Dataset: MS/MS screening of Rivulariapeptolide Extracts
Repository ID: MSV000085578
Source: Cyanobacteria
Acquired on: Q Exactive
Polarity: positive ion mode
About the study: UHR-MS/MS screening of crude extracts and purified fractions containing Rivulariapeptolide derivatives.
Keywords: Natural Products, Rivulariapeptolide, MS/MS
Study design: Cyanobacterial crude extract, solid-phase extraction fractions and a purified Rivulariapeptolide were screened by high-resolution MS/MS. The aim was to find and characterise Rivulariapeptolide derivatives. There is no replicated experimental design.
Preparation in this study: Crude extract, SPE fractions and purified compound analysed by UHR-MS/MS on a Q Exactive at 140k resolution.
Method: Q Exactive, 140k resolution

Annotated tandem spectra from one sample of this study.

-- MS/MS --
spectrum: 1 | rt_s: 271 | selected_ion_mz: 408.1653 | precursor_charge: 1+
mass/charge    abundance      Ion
121.0649       999            C8H9O+
408.1651       722            precursor
218.1174       312            C13H16NO2+
348.1439       273            C18H22NO6+ (C2H4O2 lost)
200.1069       109            C13H14NO+
260.1279       44             C15H18NO3+
202.1225       41             C13H16NO+
Annotation: Tentative composition C20H26NO8+.

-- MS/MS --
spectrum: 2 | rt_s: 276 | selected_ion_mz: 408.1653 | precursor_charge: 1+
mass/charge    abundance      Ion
121.0649       999            C8H9O+
408.1649       739            precursor
218.1174       321            C13H16NO2+
348.1438       282            C18H22NO6+ (C2H4O2 lost)
200.1068       107            C13H14NO+
202.1224       46             C13H16NO+
260.1278       45             C15H18NO3+
Annotation: Tentative composition C20H26NO8+.

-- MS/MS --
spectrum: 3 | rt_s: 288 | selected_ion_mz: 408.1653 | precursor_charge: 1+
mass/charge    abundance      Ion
121.0650       999            C8H9O+
408.1651       746            precursor
218.1175       285            C13H16NO2+
348.1440       279            C18H22NO6+ (C2H4O2 lost)
200.1069       94             C13H14NO+
260.1280       48             C15H18NO3+
202.1225       46             C13H16NO+
Annotation: Tentative composition C20H26NO8+.
